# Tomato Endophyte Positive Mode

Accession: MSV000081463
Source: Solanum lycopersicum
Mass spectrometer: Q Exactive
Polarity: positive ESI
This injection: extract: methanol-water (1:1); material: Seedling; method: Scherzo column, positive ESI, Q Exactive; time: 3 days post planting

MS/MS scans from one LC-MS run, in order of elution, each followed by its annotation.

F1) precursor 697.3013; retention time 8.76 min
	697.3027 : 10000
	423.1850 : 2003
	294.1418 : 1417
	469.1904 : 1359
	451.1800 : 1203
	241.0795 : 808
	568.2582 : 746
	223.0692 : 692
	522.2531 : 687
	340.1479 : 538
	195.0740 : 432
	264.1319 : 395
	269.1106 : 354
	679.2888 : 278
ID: Ion C28H46N6NaO13+, likely [M+Na]+ of C28H46N6O13; structure open. (p = 0.92).
Peak formulas, by exact mass: 697.3027 C28H46N6NaO13+ (precursor); 679.2888 C28H44N6NaO12+ loss of H2O; 568.2582 C23H39N5NaO10+; 269.1106 C10H18N2NaO5+; 264.1319 C11H19N3NaO3+; 241.0795 C8H14N2NaO5+; 195.0740 C7H12N2NaO3+

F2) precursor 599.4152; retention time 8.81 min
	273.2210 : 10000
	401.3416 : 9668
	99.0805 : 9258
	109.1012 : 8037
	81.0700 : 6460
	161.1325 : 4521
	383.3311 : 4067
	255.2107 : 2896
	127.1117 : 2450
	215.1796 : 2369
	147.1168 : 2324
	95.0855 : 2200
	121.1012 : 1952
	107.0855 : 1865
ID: Ion C33H59O9+, likely [M+H]+ of C33H58O9; structure open. (p = 0.98).
Peak formulas, by exact mass: 401.3416 C27H45O2+; 273.2210 C19H29O+; 255.2107 C19H27+; 215.1796 C16H23+; 161.1325 C12H17+; 147.1168 C11H15+; 127.1117 C8H15O+; 121.1012 C9H13+; 109.1012 C8H13+; 107.0855 C8H11+; 99.0805 C6H11O+; 95.0855 C7H11+; 81.0700 C6H9+
Structure candidates for C33H58O9 [M+H]+, most likely first: 12% CC(CCC(O)C(C)C1C(O)CC2C3CCC4CC(O)CCC4(C)C3CCC21C)COC1OC(CO)C(O)C(O)C1O (in silico); 88% not listed

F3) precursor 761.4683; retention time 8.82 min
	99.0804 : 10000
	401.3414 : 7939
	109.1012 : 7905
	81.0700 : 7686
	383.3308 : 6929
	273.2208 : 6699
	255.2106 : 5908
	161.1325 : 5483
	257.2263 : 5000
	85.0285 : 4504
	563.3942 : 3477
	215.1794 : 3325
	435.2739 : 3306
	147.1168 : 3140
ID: Ion C39H69O14+, likely [M+H]+ of C39H68O14; structure open. Likely class: Steroids and steroid derivatives. (p = 0.99).
Peak formulas, by exact mass: 563.3942 C33H55O7+; 435.2739 C25H39O6+; 401.3414 C27H45O2+; 383.3308 C27H43O+; 273.2208 C19H29O+; 257.2263 C19H29+; 255.2106 C19H27+; 215.1794 C16H23+; 161.1325 C12H17+; 147.1168 C11H15+; 109.1012 C8H13+; 99.0804 C6H11O+; 85.0285 C4H5O2+; 81.0700 C6H9+

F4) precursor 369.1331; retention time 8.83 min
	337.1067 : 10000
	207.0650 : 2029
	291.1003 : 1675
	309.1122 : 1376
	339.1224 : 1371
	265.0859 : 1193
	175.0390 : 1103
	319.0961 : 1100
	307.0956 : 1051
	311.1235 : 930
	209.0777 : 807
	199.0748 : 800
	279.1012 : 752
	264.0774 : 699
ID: The ion is C21H21O6+. (p = 1.00).
Peak formulas, by exact mass: 339.1224 C20H19O5+ loss of CH2O; 337.1067 C20H17O5+ loss of CH4O; 319.0961 C20H15O4+ loss of CH6O2; 309.1122 C19H17O4+ loss of C2H4O2; 307.0956 C19H15O4+ loss of C2H6O2; 291.1003 C19H15O3+ loss of C2H6O3; 279.1012 C18H15O3+ loss of C3H6O3; 265.0859 C17H13O3+; 207.0650 C11H11O4+; 199.0748 C13H11O2+; 175.0390 C10H7O3+

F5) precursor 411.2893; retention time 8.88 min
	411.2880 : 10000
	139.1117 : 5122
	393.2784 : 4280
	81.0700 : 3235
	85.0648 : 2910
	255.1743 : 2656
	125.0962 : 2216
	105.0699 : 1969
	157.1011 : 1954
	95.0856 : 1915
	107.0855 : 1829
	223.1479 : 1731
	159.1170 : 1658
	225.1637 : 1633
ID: The ion is C27H39O3+. (p = 1.00).
Peak formulas, by exact mass: 411.2880 C27H39O3+ (precursor); 393.2784 C27H37O2+ loss of H2O; 255.1743 C18H23O+; 225.1637 C17H21+; 223.1479 C17H19+; 159.1170 C12H15+; 157.1011 C12H13+; 139.1117 C9H15O+; 125.0962 C8H13O+; 107.0855 C8H11+; 105.0699 C8H9+; 95.0856 C7H11+; 85.0648 C5H9O+; 81.0700 C6H9+

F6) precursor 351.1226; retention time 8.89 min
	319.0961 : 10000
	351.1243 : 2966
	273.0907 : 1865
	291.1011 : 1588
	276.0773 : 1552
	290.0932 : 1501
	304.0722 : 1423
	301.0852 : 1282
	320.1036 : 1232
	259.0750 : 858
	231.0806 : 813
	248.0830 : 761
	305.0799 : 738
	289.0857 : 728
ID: The ion is C21H19O5+. (p = 1.00).
Peak formulas, by exact mass: 351.1243 C21H19O5+ (precursor); 320.1036 C20H16O4+•; 319.0961 C20H15O4+ loss of CH4O; 305.0799 C19H13O4+ loss of C2H6O; 304.0722 C19H12O4+•; 301.0852 C20H13O3+ loss of CH6O2; 291.1011 C19H15O3+ loss of C2H4O2; 290.0932 C19H14O3+•; 289.0857 C19H13O3+ loss of C2H6O2; 276.0773 C18H12O3+•; 273.0907 C19H13O2+ loss of C2H6O3; 259.0750 C18H11O2+ loss of C3H8O3; 231.0806 C17H11O+

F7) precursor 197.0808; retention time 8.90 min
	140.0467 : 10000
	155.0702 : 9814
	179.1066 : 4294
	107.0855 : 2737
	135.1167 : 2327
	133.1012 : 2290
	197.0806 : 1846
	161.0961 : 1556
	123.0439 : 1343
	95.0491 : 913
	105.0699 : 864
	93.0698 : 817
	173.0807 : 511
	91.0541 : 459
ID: Ion C10H13O4+, likely [M+H]+ of C10H12O4; structure open. (p = 0.97).
Peak formulas, by exact mass: 197.0806 C10H13O4+ (precursor); 155.0702 C8H11O3+ loss of C2H2O; 140.0467 C7H8O3+•; 123.0439 C7H7O2+ loss of C3H6O2; 107.0855 C8H11+ loss of C2H2O4; 105.0699 C8H9+ loss of C2H4O4; 95.0491 C6H7O+; 93.0698 C7H9+; 91.0541 C7H7+
Structure candidates for C10H12O4 [M+H]+, most likely first: 15% 3',5'-Dimethoxy-4'-hydroxyacetophenone, COc1cc(C(C)=O)cc(OC)c1O; 4% 1-(3-hydroxy-4,5-dimethoxyphenyl)ethanone, COc1cc(C(C)=O)cc(O)c1OC; 81% not listed

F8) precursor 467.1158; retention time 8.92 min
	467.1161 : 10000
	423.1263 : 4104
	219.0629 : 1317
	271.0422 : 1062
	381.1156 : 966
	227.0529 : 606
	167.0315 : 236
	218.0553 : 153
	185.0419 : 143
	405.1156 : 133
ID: Ion C19H24NaO12+, likely [M+Na]+ of C19H24O12; structure open. Likely class: Organooxygen compounds. (p = 0.96).
Peak formulas, by exact mass: 467.1161 C19H24NaO12+ (precursor); 423.1263 C18H24NaO10+ loss of CO2; 381.1156 C16H22NaO9+ loss of C3H2O3; 271.0422 C9H12NaO8+; 227.0529 C8H12NaO6+; 219.0629 C10H12NaO4+; 167.0315 C6H8NaO4+

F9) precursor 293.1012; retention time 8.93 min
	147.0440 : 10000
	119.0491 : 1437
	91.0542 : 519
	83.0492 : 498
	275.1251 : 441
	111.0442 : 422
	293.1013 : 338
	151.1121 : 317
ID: The ion is C15H17O6+. Likely class: Cinnamic acids and derivatives. (p = 0.99).
Peak formulas, by exact mass: 293.1013 C15H17O6+ (precursor); 147.0440 C9H7O2+; 119.0491 C8H7O+; 111.0442 C6H7O2+; 91.0542 C7H7+; 83.0492 C5H7O+

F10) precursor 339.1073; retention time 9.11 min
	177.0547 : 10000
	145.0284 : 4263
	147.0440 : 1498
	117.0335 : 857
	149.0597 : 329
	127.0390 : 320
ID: The ion is C16H19O8+. (p = 1.00).
Peak formulas, by exact mass: 177.0547 C10H9O3+; 147.0440 C9H7O2+; 145.0284 C9H5O2+; 117.0335 C8H5O+

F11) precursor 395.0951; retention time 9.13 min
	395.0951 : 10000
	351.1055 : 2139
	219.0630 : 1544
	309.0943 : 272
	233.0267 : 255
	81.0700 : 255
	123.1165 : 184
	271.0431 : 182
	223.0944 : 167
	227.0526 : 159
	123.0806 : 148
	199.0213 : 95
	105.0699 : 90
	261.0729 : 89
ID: Ion C16H20NaO10+, likely [M+Na]+ of C16H20O10; structure open. (p = 0.97).
Peak formulas, by exact mass: 395.0951 C16H20NaO10+ (precursor); 351.1055 C15H20NaO8+ loss of CO2; 309.0943 C13H18NaO7+ loss of C3H2O3; 271.0431 C9H12NaO8+; 261.0729 C12H14NaO5+; 233.0267 C6H10NaO8+; 227.0526 C8H12NaO6+; 223.0944 C10H16NaO4+; 219.0630 C10H12NaO4+; 199.0213 C6H8NaO6+; 123.1165 C9H15+; 123.0806 C8H11O+; 105.0699 C8H9+; 81.0700 C6H9+
Structure candidates for C16H20O10 [M+Na]+, most likely first: 11% COc1ccc(OC2OC(COC(=O)CC(=O)O)C(O)C(O)C2O)cc1 (in silico); 8% O=C(OCC(O)COC1OC(C(=O)O)C(O)C(O)C1O)c1ccccc1; 81% not listed

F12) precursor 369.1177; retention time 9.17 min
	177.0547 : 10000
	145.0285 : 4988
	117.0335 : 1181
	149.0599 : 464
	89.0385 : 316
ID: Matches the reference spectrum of 4-Feruloylquinic acid. Formula C17H20O9, ion [M+H]+, structure COc1cc(C=CC(=O)OC2C(O)CC(O)(C(=O)O)CC2O)ccc1O. Alternative with the same formula: Methyl chlorogenate (COC(=O)C1(O)CC(O)C(O)C(OC(=O)C=Cc2ccc(O)c(O)c2)C1). Class: Organic oxygen compounds / Organooxygen compounds.
Peak formulas, by exact mass: 177.0547 C10H9O3+; 149.0599 C9H9O2+; 145.0285 C9H5O2+; 117.0335 C8H5O+; 89.0385 C7H5+

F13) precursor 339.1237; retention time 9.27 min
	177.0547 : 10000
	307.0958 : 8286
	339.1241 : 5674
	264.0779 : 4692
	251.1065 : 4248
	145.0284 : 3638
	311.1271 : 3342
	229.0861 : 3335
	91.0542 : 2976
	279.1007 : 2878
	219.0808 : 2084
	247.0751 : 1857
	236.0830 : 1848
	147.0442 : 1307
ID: The ion is C20H19O5+. (p = 1.00).
Peak formulas, by exact mass: 339.1241 C20H19O5+ (precursor); 311.1271 C19H19O4+ loss of CO; 307.0958 C19H15O4+ loss of CH4O; 279.1007 C18H15O3+ loss of C2H4O2; 264.0779 C17H12O3+•; 251.1065 C17H15O2+ loss of C3H4O3; 247.0751 C17H11O2+ loss of C3H8O3; 236.0830 C16H12O2+•; 229.0861 C14H13O3+; 219.0808 C16H11O+; 177.0547 C10H9O3+; 147.0442 C9H7O2+; 145.0284 C9H5O2+; 91.0542 C7H7+

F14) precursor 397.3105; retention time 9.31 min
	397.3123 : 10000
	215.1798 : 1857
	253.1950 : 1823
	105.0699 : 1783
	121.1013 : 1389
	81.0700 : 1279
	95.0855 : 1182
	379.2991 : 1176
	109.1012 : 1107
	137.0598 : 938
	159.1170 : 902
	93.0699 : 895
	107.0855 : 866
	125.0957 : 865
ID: The ion is C27H41O2+. (p = 1.00).
Peak formulas, by exact mass: 397.3123 C27H41O2+ (precursor); 379.2991 C27H39O+ loss of H2O; 253.1950 C19H25+; 215.1798 C16H23+; 159.1170 C12H15+; 137.0598 C8H9O2+; 125.0957 C8H13O+; 121.1013 C9H13+; 109.1012 C8H13+; 107.0855 C8H11+; 105.0699 C8H9+; 95.0855 C7H11+; 93.0699 C7H9+; 81.0700 C6H9+

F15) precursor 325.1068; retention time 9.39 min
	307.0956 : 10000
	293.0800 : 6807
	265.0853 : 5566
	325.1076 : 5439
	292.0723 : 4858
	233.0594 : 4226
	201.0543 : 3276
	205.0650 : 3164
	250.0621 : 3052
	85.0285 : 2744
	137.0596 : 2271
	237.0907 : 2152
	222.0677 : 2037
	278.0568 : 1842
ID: The ion is C19H17O5+. (p = 1.00).
Peak formulas, by exact mass: 325.1076 C19H17O5+ (precursor); 307.0956 C19H15O4+ loss of H2O; 293.0800 C18H13O4+ loss of CH4O; 292.0723 C18H12O4+•; 278.0568 C17H10O4+•; 265.0853 C17H13O3+ loss of C2H4O2; 250.0621 C16H10O3+•; 237.0907 C16H13O2+ loss of C3H4O3; 233.0594 C16H9O2+ loss of C3H8O3; 222.0677 C15H10O2+•; 205.0650 C15H9O+; 201.0543 C12H9O3+; 137.0596 C8H9O2+; 85.0285 C4H5O2+

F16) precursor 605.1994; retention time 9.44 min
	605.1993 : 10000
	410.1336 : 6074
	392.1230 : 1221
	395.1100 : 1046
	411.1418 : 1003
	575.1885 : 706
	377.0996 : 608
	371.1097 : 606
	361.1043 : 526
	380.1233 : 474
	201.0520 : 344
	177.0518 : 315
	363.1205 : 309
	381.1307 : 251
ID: Ion C31H34NaO11+, likely [M+Na]+ of C31H34O11; structure open. Likely class: 2-arylbenzofuran flavonoids. (p = 0.99).
Peak formulas, by exact mass: 605.1993 C31H34NaO11+ (precursor); 575.1885 C30H32NaO10+ loss of CH2O; 410.1336 C21H23NaO7+•; 395.1100 C20H20NaO7+; 392.1230 C21H21NaO6+•; 381.1307 C20H22NaO6+; 377.0996 C20H18NaO6+; 371.1097 C18H20NaO7+; 363.1205 C20H20NaO5+; 361.1043 C20H18NaO5+; 201.0520 C10H10NaO3+; 177.0518 C8H10NaO3+
Structure candidates for C31H34O11 [M+Na]+, most likely first: 18% COc1cc(C(=O)C(CO)Oc2c(OC)cc(C3Oc4c(OC)cc(C=CCO)cc4C3CO)cc2OC)ccc1O (in silico); 82% not listed

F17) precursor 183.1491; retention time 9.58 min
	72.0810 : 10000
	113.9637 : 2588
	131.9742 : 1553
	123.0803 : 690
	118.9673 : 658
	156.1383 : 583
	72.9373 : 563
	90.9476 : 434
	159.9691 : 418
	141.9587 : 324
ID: Ion C10H19N2O+, likely [M+H]+ of C10H18N2O; structure open. (p = 0.95).
Peak formulas, by exact mass: 156.1383 C9H18NO+ loss of HCN; 123.0803 C8H11O+ loss of C2H8N2; 72.0810 C4H10N+

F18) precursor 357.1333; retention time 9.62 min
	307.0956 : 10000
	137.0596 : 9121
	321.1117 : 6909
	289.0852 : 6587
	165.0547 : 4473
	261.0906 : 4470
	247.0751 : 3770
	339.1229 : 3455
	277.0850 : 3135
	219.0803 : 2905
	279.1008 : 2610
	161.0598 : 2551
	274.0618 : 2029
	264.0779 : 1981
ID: The ion is C20H21O6+. (p = 1.00).
Peak formulas, by exact mass: 339.1229 C20H19O5+ loss of H2O; 321.1117 C20H17O4+ loss of 2 H2O; 307.0956 C19H15O4+ loss of CH6O2; 289.0852 C19H13O3+ loss of CH8O3; 279.1008 C18H15O3+ loss of C2H6O3; 277.0850 C18H13O3+ loss of C2H8O3; 274.0618 C18H10O3+•; 264.0779 C17H12O3+•; 261.0906 C18H13O2+ loss of C2H8O4; 247.0751 C17H11O2+; 219.0803 C16H11O+; 165.0547 C9H9O3+; 161.0598 C10H9O2+; 137.0596 C8H9O2+

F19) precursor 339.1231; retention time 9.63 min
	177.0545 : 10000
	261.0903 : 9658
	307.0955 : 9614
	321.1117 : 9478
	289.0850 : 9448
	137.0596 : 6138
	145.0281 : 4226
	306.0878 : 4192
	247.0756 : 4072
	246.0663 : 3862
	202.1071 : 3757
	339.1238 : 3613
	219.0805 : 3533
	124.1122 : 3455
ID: The ion is C20H19O5+. (p = 1.00).
Peak formulas, by exact mass: 339.1238 C20H19O5+ (precursor); 321.1117 C20H17O4+ loss of H2O; 307.0955 C19H15O4+ loss of CH4O; 306.0878 C19H14O4+•; 289.0850 C19H13O3+ loss of CH6O2; 261.0903 C18H13O2+ loss of C2H6O3; 247.0756 C17H11O2+ loss of C3H8O3; 246.0663 C17H10O2+•; 219.0805 C16H11O+; 177.0545 C10H9O3+; 145.0281 C9H5O2+; 137.0596 C8H9O2+

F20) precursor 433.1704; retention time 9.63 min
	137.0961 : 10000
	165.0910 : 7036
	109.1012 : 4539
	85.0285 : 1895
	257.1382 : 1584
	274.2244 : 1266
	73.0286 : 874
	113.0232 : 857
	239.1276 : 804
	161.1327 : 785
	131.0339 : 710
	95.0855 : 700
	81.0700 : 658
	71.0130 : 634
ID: Tentative composition C19H29O11+. (p = 0.56).
Peak formulas, by exact mass: 257.1382 C13H21O5+; 239.1276 C13H19O4+; 165.0910 C10H13O2+; 161.1327 C12H17+; 137.0961 C9H13O+; 131.0339 C5H7O4+; 113.0232 C5H5O3+; 109.1012 C8H13+; 95.0855 C7H11+; 85.0285 C4H5O2+; 81.0700 C6H9+; 73.0286 C3H5O2+; 71.0130 C3H3O2+

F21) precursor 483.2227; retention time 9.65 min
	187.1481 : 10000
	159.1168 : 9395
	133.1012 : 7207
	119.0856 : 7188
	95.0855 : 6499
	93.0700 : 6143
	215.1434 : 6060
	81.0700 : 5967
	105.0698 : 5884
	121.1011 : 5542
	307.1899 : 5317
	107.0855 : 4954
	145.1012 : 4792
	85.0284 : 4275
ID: The ion is C24H35O10+. (p = 0.95).
Peak formulas, by exact mass: 307.1899 C18H27O4+; 215.1434 C15H19O+; 187.1481 C14H19+; 159.1168 C12H15+; 145.1012 C11H13+; 133.1012 C10H13+; 121.1011 C9H13+; 119.0856 C9H11+; 107.0855 C8H11+; 105.0698 C8H9+; 95.0855 C7H11+; 93.0700 C7H9+; 85.0284 C4H5O2+; 81.0700 C6H9+

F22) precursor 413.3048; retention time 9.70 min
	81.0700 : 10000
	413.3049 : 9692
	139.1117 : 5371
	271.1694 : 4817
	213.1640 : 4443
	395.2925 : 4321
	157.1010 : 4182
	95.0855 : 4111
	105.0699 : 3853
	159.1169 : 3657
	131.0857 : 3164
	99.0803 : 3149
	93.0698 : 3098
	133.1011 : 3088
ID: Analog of Pregnenolone acetate (CC(=O)OC1CCC2(C)C(=CCC3C2CCC2(C)C(C(C)=O)CCC32)C1); mass difference +54.0470, +C4H6. That gives C27H40O3 ([M+H]+). Treat the relationship as a lead only.
Peak formulas, by exact mass: 413.3049 C27H41O3+ (precursor); 213.1640 C16H21+; 159.1169 C12H15+; 157.1010 C12H13+; 139.1117 C9H15O+; 133.1011 C10H13+; 131.0857 C10H11+; 105.0699 C8H9+; 95.0855 C7H11+; 93.0698 C7H9+; 81.0700 C6H9+

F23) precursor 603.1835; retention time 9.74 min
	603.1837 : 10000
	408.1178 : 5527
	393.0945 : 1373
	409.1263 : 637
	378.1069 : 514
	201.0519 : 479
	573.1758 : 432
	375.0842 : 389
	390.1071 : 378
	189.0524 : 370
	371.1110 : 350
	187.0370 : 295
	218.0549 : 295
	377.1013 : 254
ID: Ion C31H32NaO11+, likely [M+Na]+ of C31H32O11; structure open. (p = 0.99).
Peak formulas, by exact mass: 603.1837 C31H32NaO11+ (precursor); 573.1758 C30H30NaO10+ loss of CH2O; 408.1178 C21H21NaO7+•; 393.0945 C20H18NaO7+; 375.0842 C20H16NaO6+; 201.0519 C10H10NaO3+; 189.0524 C9H10NaO3+; 187.0370 C9H8NaO3+
Structure candidates for C31H32O11 [M+Na]+, most likely first: 16% COc1cc(C(=O)C(CO)Oc2c(OC)cc(C3Oc4c(OC)cc(C=CC=O)cc4C3CO)cc2OC)ccc1O (in silico); 84% not listed

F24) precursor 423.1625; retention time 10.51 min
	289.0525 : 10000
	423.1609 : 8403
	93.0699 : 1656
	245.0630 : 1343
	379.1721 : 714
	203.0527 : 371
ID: Ion C19H28NaO9+, likely [M+Na]+ of C19H28O9; structure open. Likely class: Prenol lipids. (p = 0.97).
Peak formulas, by exact mass: 423.1609 C19H28NaO9+ (precursor); 379.1721 C18H28NaO7+ loss of CO2; 289.0525 C9H14NaO9+; 245.0630 C8H14NaO7+; 93.0699 C7H9+

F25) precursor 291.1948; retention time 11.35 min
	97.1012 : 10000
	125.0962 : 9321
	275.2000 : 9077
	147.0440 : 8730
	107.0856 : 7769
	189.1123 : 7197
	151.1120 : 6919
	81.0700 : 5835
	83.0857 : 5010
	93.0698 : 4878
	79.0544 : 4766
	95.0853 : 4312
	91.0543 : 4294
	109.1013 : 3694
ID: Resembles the [M+H-H2O]+ spectrum of FA 18:3;O2 (m/z 293.2111); the precursor differs by -H2. Ion formula C18H27O3+. The scaffold is a hypothesis.
Peak formulas, by exact mass: 151.1120 C10H15O+; 125.0962 C8H13O+; 109.1013 C8H13+; 107.0856 C8H11+; 97.1012 C7H13+; 95.0853 C7H11+; 93.0698 C7H9+; 91.0543 C7H7+; 83.0857 C6H11+; 81.0700 C6H9+; 79.0544 C6H7+

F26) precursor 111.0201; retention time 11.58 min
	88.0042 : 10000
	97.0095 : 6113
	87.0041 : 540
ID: No confident match or formula.

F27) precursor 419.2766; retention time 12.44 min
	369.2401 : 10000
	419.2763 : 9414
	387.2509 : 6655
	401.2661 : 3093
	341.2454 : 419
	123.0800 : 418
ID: Ion C23H40NaO5+, likely [M+Na]+ of C23H40O5; structure open. (p = 0.98).
Peak formulas, by exact mass: 419.2763 C23H40NaO5+ (precursor); 401.2661 C23H38NaO4+ loss of H2O; 387.2509 C22H36NaO4+ loss of CH4O; 341.2454 C21H34NaO2+ loss of C2H6O3; 123.0800 C8H11O+

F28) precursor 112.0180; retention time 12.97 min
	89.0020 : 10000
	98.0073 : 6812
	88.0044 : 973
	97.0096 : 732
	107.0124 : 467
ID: No confident match or formula.

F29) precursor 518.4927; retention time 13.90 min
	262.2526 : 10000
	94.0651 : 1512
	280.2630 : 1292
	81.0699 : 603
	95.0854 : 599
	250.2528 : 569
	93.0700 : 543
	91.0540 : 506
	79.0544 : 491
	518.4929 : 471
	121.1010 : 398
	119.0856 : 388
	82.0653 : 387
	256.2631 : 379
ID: Ion C34H64NO2+, likely [M+H-H2O]+ of C34H65NO3; structure open. (p = 0.94).
Peak formulas, by exact mass: 518.4929 C34H64NO2+ (precursor); 280.2630 C18H34NO+; 262.2526 C18H32N+; 250.2528 C17H32N+; 95.0854 C7H11+; 94.0651 C6H8N+; 93.0700 C7H9+; 91.0540 C7H7+; 81.0699 C6H9+; 79.0544 C6H7+

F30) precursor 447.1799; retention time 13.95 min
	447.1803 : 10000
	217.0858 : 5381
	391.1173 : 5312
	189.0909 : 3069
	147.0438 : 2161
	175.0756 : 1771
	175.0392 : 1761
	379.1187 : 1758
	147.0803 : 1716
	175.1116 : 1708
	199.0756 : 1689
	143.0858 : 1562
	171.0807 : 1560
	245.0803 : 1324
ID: Ion C27H27O6+, likely [M+H]+ of C27H26O6; structure open. (p = 0.91).
Peak formulas, by exact mass: 447.1803 C27H27O6+ (precursor); 391.1173 C23H19O6+ loss of C4H8; 379.1187 C22H19O6+ loss of C5H8; 245.0803 C14H13O4+; 217.0858 C13H13O3+; 199.0756 C13H11O2+; 189.0909 C12H13O2+; 175.1116 C12H15O+; 175.0756 C11H11O2+; 175.0392 C10H7O3+; 171.0807 C12H11O+; 147.0803 C10H11O+; 147.0438 C9H7O2+; 143.0858 C11H11+
Structure candidates for C27H26O6 [M+H]+, most likely first: 26% Aspulvinone B1, CC(C)=CCc1cc(C=C2OC(=O)C(c3cc4c(cc3O)OC(C)(C)C=C4)=C2O)ccc1O; 6% CC1(C)C=Cc2cc(C3=C(O)C(=Cc4ccc5c(c4)CCC(C)(C)O5)OC3=O)c(O)cc2O1 (in silico); 68% not listed

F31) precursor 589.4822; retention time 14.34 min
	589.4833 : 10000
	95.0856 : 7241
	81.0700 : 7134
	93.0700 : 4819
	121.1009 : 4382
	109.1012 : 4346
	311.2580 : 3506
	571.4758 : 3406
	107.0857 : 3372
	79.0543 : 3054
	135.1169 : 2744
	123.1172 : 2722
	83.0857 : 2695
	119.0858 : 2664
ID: The ion is C37H65O5+. Likely class: Glycerolipids. (p = 0.95).
Peak formulas, by exact mass: 589.4833 C37H65O5+ (precursor); 311.2580 C19H35O3+; 135.1169 C10H15+; 123.1172 C9H15+; 121.1009 C9H13+; 119.0858 C9H11+; 109.1012 C8H13+; 107.0857 C8H11+; 95.0856 C7H11+; 93.0700 C7H9+; 83.0857 C6H11+; 81.0700 C6H9+; 79.0543 C6H7+

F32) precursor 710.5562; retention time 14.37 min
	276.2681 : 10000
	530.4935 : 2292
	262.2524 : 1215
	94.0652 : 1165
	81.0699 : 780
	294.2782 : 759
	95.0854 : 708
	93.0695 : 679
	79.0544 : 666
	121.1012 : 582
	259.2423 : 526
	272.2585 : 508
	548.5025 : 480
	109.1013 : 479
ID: The ion is C41H76NO8+. (p = 0.95).
Peak formulas, by exact mass: 548.5025 C35H66NO3+; 530.4935 C35H64NO2+; 294.2782 C19H36NO+; 276.2681 C19H34N+; 272.2585 C16H34NO2+; 262.2524 C18H32N+; 259.2423 C19H31+; 121.1012 C9H13+; 109.1013 C8H13+; 95.0854 C7H11+; 94.0652 C6H8N+; 93.0695 C7H9+; 81.0699 C6H9+; 79.0544 C6H7+

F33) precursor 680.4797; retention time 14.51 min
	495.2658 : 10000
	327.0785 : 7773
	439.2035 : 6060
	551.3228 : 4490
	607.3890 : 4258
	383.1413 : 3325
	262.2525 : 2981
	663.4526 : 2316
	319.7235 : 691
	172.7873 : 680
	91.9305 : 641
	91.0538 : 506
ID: The ion is C42H67NO4P+. (p = 0.94).
Peak formulas, by exact mass: 663.4526 C42H64O4P+ loss of NH3; 607.3890 C38H56O4P+ loss of C4H11N; 495.2658 C30H40O4P+; 439.2035 C26H32O4P+; 383.1413 C22H24O4P+; 327.0785 C18H16O4P+; 262.2525 C18H32N+; 91.0538 C7H7+

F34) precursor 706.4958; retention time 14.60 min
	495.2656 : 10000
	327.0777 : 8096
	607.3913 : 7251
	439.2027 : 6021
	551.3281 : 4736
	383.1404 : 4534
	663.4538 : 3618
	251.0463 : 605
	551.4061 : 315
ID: Unknown.

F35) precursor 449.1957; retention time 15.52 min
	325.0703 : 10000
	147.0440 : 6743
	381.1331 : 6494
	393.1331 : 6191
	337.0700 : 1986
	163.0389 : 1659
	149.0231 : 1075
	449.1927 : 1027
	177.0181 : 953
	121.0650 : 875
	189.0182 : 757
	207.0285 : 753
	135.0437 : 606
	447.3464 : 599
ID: Ion C27H29O6+, likely [M+H]+ of C27H28O6; structure open. (p = 0.97).
Peak formulas, by exact mass: 449.1927 C27H29O6+ (precursor); 393.1331 C23H21O6+ loss of C4H8; 381.1331 C22H21O6+ loss of C5H8; 337.0700 C19H13O6+; 325.0703 C18H13O6+; 207.0285 C10H7O5+; 177.0181 C9H5O4+; 163.0389 C9H7O3+; 149.0231 C8H5O3+; 147.0440 C9H7O2+; 135.0437 C8H7O2+; 121.0650 C8H9O+
Structure candidates for C27H28O6 [M+H]+, most likely first: 26% Aspulvinone O, CC(C)=CCc1cc(C=C2OC(=O)C(c3cc(CC=C(C)C)c(O)cc3O)=C2O)ccc1O; 3% CC(C)=CCc1cc(C=C2OC(=O)C(c3cc4c(cc3O)OC(C)(C)CC4)=C2O)ccc1O; 3% CC(C)=CCc1cc(C2=C(O)C(=Cc3cc(CC=C(C)C)c(O)cc3O)OC2=O)ccc1O (in silico); 68% not listed
